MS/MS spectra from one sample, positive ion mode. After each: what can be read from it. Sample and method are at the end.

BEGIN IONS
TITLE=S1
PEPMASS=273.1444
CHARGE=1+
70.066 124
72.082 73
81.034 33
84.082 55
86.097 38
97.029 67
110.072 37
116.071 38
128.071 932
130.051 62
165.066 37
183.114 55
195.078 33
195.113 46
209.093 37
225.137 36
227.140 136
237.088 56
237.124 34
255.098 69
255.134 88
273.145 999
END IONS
Composition C12H21N2O5+; not identified further. Likely class: Carboxylic acids and derivatives. Confidence 1.00. RT = 5.1 min

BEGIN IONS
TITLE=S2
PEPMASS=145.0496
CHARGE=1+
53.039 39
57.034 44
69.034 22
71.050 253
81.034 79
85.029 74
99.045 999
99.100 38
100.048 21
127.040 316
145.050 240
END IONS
Composition C6H9O4+; not identified further. Confidence 1.00. RT = 5.0 min

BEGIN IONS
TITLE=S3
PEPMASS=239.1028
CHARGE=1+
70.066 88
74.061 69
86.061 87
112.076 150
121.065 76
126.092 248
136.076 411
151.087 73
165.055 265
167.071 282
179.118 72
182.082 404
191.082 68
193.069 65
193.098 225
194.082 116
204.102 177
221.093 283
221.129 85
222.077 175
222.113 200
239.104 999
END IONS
Fragments: 221.093 C11H13N2O3+, 182.082 C9H12NO3+, 136.076 C8H10NO+. Composition C11H15N2O4+; not identified further. Likely class: Carboxylic acids and derivatives. Confidence 1.00. RT = 5.3 min

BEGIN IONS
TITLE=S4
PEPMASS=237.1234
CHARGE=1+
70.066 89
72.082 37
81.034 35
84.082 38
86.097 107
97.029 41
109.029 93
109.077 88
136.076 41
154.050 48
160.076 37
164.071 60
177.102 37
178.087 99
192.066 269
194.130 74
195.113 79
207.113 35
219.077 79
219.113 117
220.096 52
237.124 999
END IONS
Composition C12H17N2O3+; not identified further. Confidence 0.99. RT = 5.2 min

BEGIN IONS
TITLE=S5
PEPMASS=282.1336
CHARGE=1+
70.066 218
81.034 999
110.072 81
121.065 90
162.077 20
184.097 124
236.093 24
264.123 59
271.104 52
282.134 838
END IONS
Best ion formula, uncertain: C14H20NO5+. Confidence 0.65. RT = 5.2 min

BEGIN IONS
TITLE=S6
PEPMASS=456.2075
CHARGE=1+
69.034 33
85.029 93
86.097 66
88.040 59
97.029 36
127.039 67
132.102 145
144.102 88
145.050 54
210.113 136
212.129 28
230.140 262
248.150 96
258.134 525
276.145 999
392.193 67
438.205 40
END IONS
Fragment formulas: 276.145 C12H22NO6+, 258.134 C12H20NO5+, 230.140 C11H20NO4+, 132.102 C6H14NO2+. Ion C18H34NO12+, likely [M+H]+ of C18H33NO12; structure open. Confidence 0.97. RT = 5.0 min.
Structure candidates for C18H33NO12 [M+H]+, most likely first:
  CC(C)CC(NCC1(O)OCC(O)C(OC2OC(CO)C(O)C(O)C2O)C1O)C(=O)O 0.23
  CC(C)CC(NCC1(O)OC(CO)C(OC2OC(CO)C(O)C(O)C2O)C1O)C(=O)O 0.13
  other 0.64

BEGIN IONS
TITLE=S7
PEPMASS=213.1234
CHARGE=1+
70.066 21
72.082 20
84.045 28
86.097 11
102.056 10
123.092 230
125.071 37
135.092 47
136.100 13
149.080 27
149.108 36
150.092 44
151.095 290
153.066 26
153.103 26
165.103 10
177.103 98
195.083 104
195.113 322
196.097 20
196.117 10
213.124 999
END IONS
Composition C10H17N2O3+; not identified further. Possibly formed in the source. Confidence 0.99. RT = 5.2 min

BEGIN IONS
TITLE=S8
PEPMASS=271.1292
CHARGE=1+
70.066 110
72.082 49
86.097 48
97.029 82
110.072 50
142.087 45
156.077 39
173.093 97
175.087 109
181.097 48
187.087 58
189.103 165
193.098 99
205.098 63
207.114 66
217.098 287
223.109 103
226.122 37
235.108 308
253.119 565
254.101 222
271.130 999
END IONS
Assigned ions: 253.119 C12H17N2O4+, 235.108 C12H15N2O3+, 217.098 C12H13N2O2+, 189.103 C11H13N2O+. Composition C12H19N2O5+; not identified further. Confidence 0.99. RT = 5.2 min

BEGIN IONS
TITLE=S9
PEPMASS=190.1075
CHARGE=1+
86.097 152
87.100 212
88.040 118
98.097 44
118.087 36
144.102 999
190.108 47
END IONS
Composition C8H16NO4+; not identified further. Likely class: Carboxylic acids and derivatives. Confidence 1.00. RT = 5.0 min

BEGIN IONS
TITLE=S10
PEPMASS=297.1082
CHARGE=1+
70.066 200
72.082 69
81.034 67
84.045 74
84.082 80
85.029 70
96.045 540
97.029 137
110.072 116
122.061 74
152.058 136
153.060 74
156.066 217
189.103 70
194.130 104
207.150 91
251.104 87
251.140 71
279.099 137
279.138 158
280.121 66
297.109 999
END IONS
Best ion formula, uncertain: C13H17N2O6+. This ion alone may not settle the call. Confidence 0.64. RT = 5.1 min

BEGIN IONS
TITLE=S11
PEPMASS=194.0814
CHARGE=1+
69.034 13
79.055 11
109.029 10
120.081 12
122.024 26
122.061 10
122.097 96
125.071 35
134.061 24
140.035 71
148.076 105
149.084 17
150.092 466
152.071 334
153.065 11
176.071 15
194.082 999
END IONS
Fragment formulas: 152.071 C8H10NO2+, 150.092 C9H12NO+, 148.076 C9H10NO+. Composition C10H12NO3+; not identified further. Confidence 1.00. RT = 5.2 min

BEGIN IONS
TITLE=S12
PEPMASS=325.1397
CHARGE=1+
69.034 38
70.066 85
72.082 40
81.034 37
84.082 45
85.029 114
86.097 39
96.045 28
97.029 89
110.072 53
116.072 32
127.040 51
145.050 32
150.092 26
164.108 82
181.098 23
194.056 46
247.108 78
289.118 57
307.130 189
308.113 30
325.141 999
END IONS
Fragments: 307.130 C15H19N2O5+, 247.108 C13H15N2O3+, 164.108 C10H14NO+, 97.029 C5H5O2+, 85.029 C4H5O2+, 70.066 C4H8N+. Best ion formula, uncertain: C15H21N2O6+. Confidence 0.52. RT = 5.1 min

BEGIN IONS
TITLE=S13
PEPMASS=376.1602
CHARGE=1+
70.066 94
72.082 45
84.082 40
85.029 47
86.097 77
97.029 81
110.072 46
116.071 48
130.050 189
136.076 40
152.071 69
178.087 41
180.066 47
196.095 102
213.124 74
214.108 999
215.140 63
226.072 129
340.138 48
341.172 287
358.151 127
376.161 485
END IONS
Composition C16H26NO9+; not identified further. Confidence 0.99. RT = 5.2 min

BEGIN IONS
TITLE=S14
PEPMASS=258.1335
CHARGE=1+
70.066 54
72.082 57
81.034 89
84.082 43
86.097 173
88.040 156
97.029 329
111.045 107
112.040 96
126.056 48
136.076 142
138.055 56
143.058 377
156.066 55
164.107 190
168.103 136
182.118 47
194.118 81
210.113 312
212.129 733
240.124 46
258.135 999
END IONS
Fragments: 212.129 C11H18NO3+, 210.113 C11H16NO3+, 164.107 C10H14NO+, 97.029 C5H5O2+, 88.040 C3H6NO2+, 86.097 C5H12N+. Composition C12H20NO5+; not identified further. Likely class: Carboxylic acids and derivatives. Confidence 1.00. RT = 5.1 min

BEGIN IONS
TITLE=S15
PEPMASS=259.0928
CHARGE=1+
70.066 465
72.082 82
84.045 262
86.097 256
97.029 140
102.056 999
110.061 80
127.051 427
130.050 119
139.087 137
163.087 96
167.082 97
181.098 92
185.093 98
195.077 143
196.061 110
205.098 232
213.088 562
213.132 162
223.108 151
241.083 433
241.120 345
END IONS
Composition C10H15N2O6+; not identified further. Likely class: Carboxylic acids and derivatives. Confidence 0.97. RT = 5.2 min

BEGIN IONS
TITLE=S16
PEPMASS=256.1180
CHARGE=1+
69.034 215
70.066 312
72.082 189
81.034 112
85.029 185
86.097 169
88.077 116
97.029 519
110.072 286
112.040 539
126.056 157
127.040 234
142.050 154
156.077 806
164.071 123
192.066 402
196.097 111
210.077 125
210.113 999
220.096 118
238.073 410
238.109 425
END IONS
Composition C12H18NO5+; not identified further. Likely class: Carboxylic acids and derivatives. Confidence 1.00. RT = 5.1 min

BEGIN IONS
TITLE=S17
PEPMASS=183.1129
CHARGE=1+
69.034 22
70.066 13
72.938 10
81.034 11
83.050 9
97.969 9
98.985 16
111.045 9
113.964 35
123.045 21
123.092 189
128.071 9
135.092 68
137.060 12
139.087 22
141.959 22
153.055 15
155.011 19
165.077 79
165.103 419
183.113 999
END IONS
Composition C9H15N2O2+; not identified further. Confidence 0.95. RT = 5.2 min

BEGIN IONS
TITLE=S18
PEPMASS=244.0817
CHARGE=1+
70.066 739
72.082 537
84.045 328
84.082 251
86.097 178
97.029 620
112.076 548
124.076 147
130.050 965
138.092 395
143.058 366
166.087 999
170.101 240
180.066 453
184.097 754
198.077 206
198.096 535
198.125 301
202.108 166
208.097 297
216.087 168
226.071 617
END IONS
Ion C10H14NO6+, likely [M+H]+ of C10H13NO6; structure open. Likely class: Carboxylic acids and derivatives. Confidence 0.88. RT = 5.2 min

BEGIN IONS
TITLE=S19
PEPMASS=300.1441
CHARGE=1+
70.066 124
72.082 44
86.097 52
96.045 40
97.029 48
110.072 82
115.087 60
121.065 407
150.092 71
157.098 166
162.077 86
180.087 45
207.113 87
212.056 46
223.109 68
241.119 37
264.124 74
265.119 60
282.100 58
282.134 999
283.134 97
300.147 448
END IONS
Fragments: 282.134 C14H20NO5+, 121.065 C8H9O+, 70.066 C4H8N+. Ion C14H22NO6+, likely [M+H]+ of C14H21NO6; structure open. Confidence 0.70. RT = 5.2 min

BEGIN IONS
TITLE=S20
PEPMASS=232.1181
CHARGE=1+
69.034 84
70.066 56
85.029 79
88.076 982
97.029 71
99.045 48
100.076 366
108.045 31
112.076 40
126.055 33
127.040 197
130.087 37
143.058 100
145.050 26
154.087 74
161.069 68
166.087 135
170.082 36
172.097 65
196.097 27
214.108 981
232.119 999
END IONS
Main product ions: 214.108 C10H16NO4+, 88.076 C4H10NO+. Composition C10H18NO5+; not identified further. Confidence 1.00. RT = 5.0 min

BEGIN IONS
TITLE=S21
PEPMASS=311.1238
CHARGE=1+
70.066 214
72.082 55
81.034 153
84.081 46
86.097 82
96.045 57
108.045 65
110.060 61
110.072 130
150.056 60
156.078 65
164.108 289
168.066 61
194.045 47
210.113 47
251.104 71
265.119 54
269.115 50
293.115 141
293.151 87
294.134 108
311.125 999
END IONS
Assigned ions: 164.108 C10H14NO+, 70.066 C4H8N+. Best ion formula, uncertain: C14H19N2O6+. Confidence 0.84. RT = 5.1 min

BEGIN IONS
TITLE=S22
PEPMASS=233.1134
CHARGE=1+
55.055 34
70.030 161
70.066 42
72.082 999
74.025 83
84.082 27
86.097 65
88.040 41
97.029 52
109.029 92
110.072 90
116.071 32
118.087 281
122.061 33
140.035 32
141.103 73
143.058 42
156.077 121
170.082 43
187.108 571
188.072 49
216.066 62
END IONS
Ion C9H17N2O5+, likely [M+H]+ of C9H16N2O5; structure open. Confidence 0.95. RT = 5.1 min.
Structure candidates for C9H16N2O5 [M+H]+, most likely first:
  CC(C)C(NC(=O)CC(N)C(=O)O)C(=O)O 0.46
  Aspartyl-Valine, CC(C)C(NC(=O)C(N)CC(=O)O)C(=O)O 0.17
  other 0.37

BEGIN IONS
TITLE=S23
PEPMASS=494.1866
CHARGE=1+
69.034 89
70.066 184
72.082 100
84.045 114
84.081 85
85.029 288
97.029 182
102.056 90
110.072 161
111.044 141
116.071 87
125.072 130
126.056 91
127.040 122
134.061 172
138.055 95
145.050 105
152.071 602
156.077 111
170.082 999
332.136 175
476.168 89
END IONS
Ion C20H32NO13+, likely [M+H]+ of C20H31NO13; structure open. Confidence 0.95. RT = 5.1 min

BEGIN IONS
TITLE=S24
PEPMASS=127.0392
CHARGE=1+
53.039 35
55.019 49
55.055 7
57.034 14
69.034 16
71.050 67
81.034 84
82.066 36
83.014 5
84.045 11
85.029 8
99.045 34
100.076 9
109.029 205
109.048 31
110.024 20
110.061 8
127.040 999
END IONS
Fragments: 109.029 C6H5O2+, 99.045 C5H7O2+, 81.034 C5H5O+, 71.050 C4H7O+, 55.019 C3H3O+, 53.039 C4H5+. Composition C6H7O3+; not identified further. Confidence 1.00. RT = 5.0 min

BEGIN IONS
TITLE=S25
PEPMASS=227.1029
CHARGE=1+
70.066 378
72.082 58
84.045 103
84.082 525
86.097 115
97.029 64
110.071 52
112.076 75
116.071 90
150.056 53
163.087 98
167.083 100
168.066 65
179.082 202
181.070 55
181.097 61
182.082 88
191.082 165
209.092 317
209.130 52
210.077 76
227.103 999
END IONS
Assigned ions: 84.082 C5H10N+, 70.066 C4H8N+. Composition C10H15N2O4+; not identified further. Likely class: Carboxylic acids and derivatives. Possibly formed in the source. Confidence 0.99. RT = 5.2 min

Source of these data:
Source given for the study: cereal vinegar sediment (food)
Mass spectrometer: Q Exactive HF-X
Study design: Untargeted LC-MS/MS profiling of the metabolite composition of cereal vinegar sediment, a precipitate from traditional grain vinegar. Runs are replicate extracts of the same sediment in positive mode; the hepatoprotective mouse study is not part of these runs.
Method: positive mode, HSS T3, Q Exactive HF-X
Extract: 80% methanol
Material: cereal vinegar sediment
Study: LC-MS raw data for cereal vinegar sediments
